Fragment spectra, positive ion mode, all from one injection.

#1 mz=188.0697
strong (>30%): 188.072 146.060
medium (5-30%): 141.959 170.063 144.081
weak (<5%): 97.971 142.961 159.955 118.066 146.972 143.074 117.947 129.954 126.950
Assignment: Ion formula C11H10NO2+; adduct and structure open. Estimated probability 0.96. Retention time: 6.2 min.
Peaks: 188.072: C11H10NO2+ precursor | 170.063: C11H8NO+ | 146.060: C9H8NO+ | 144.081: C10H10N+ | 118.066: C8H8N+

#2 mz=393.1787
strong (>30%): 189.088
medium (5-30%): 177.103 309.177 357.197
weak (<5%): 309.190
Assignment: C18H25N4O6+; most likely C18H24N4O6 as [M+H]+. No structure assigned. Estimated probability 0.95. Retention time: 9.8 min.
Peaks: 309.190: C15H25N4O3+ | 189.088: C7H13N2O4+ | 177.103: C10H13N2O+
Ranked candidates for C18H24N4O6 [M+H]+: NC(Cc1ccccc1)C(=O)NCC(=O)N1CC(O)CC1C(=O)NCC(=O)O (in silico): 0.19 | NCC(=O)NC(Cc1ccccc1)C(=O)N1CC(O)CC1C(=O)NCC(=O)O (in silico): 0.03 | not listed: 0.78

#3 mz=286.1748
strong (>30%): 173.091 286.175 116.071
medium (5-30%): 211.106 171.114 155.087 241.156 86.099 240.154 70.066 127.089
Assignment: C13H24N3O4+; most likely C13H23N3O4 as [M+H]+. No structure assigned. Estimated probability 0.95. Retention time: 10.1 min.
Peaks: 286.175: C13H24N3O4+ precursor | 241.156: C12H21N2O3+ | 211.106: C10H15N2O3+ | 173.091: C7H13N2O3+ | 171.114: C8H15N2O2+ | 155.087: C12H11+ | 127.089: C6H11N2O+ | 116.071: C5H10NO2+ | 70.066: C4H8N+
Ranked candidates for C13H23N3O4 [M+H]+: Ile-Gly-Pro, CCC(C)C(N)C(=O)NCC(=O)N1CCCC1C(=O)O: 0.09 | CC(C)CC(N)C(=O)NCC(=O)N1CCCC1C(=O)O: 0.06 | not listed: 0.85

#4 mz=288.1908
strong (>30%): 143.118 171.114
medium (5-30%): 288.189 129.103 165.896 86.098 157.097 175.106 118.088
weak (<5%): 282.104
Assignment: C13H26N3O4+; most likely C13H25N3O4 as [M+H]+. No structure assigned. Estimated probability 0.97. Retention time: 10.3 min.
Peaks: 171.114: C8H15N2O2+ | 157.097: C7H13N2O2+ | 143.118: C7H15N2O+ | 129.103: C6H13N2O+ | 118.088: C5H12NO2+ | 86.098: C5H12N+
Ranked candidates for C13H25N3O4 [M+H]+: Gly-Ile-Val, CCC(C)C(NC(=O)CN)C(=O)NC(C(=O)O)C(C)C: 0.23 | Gly-Leu-Val, CC(C)CC(NC(=O)CN)C(=O)NC(C(=O)O)C(C)C: 0.07 | not listed: 0.70

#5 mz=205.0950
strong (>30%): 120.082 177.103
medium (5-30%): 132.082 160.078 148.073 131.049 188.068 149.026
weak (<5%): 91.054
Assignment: C11H13N2O2+; most likely C11H12N2O2 as [M+H]+. No structure assigned. Estimated probability 0.98. Retention time: 10.6 min.
Peaks: 177.103: C10H13N2O+ | 160.078: C10H10NO+ | 132.082: C9H10N+ | 131.049: C9H7O+ | 120.082: C8H10N+ | 91.054: C7H7+
Ranked candidates for C11H12N2O2 [M+H]+: O=C1CNC(=O)C(Cc2ccccc2)N1: 0.08 | 3-methyl-3-phenylpiperazine-2,6-dione, CC1(c2ccccc2)NCC(=O)NC1=O: 0.04 | not listed: 0.88

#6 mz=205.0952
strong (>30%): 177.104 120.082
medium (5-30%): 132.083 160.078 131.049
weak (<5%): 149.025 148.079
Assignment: C11H13N2O2+; most likely C11H12N2O2 as [M+H]+. No structure assigned. Estimated probability 0.98. Retention time: 10.6 min.
Peaks: 177.104: C10H13N2O+ | 160.078: C10H10NO+ | 132.083: C9H10N+ | 131.049: C9H7O+ | 120.082: C8H10N+
Ranked candidates for C11H12N2O2 [M+H]+: O=C1CNC(=O)C(Cc2ccccc2)N1: 0.08 | 3-methyl-3-phenylpiperazine-2,6-dione, CC1(c2ccccc2)NCC(=O)NC1=O: 0.04 | not listed: 0.88

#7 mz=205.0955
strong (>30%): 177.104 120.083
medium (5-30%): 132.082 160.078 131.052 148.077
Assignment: C11H13N2O2+; most likely C11H12N2O2 as [M+H]+. No structure assigned. Estimated probability 0.98. Retention time: 10.7 min.
Peaks: 177.104: C10H13N2O+ | 160.078: C10H10NO+ | 148.077: C9H10NO+ | 132.082: C9H10N+ | 120.083: C8H10N+
Ranked candidates for C11H12N2O2 [M+H]+: O=C1CNC(=O)C(Cc2ccccc2)N1: 0.08 | 3-methyl-3-phenylpiperazine-2,6-dione, CC1(c2ccccc2)NCC(=O)NC1=O: 0.04 | not listed: 0.88

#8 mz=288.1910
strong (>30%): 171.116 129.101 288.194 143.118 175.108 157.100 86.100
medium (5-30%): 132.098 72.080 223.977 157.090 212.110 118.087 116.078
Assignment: C13H26N3O4+; most likely C13H25N3O4 as [M+H]+. No structure assigned. Estimated probability 0.96. Retention time: 10.7 min.
Peaks: 288.194: C13H26N3O4+ precursor | 175.108: C7H15N2O3+ | 171.116: C8H15N2O2+ | 157.100: C7H13N2O2+ | 143.118: C7H15N2O+ | 129.101: C6H13N2O+ | 118.087: C5H12NO2+ | 72.080: C4H10N+
Ranked candidates for C13H25N3O4 [M+H]+: Gly-Val-Leu, CC(C)CC(NC(=O)C(NC(=O)CN)C(C)C)C(=O)O: 0.10 | Gly-Leu-Val, CC(C)CC(NC(=O)CN)C(=O)NC(C(=O)O)C(C)C: 0.08 | Leu-Gly-Val, CC(C)CC(N)C(=O)NCC(=O)NC(C(=O)O)C(C)C: 0.07 | Gly-Ile-Val, CCC(C)C(NC(=O)CN)C(=O)NC(C(=O)O)C(C)C: 0.06 | Gly-Val-Ile, CCC(C)C(NC(=O)C(NC(=O)CN)C(C)C)C(=O)O: 0.05 | not listed: 0.64

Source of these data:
Mass spectrometer: TripleTOF 5600
This injection: run type: medium control; material: culture medium; method: TripleTOF 5600+ positive, Phenyl-Hexyl nanoLC; treatment: 1 M NaCl (optimal)
Study: Untargeted Metabolomics of cell-free extracts from Aspergillus sydowii grown under low- and high-salt conditions
MassIVE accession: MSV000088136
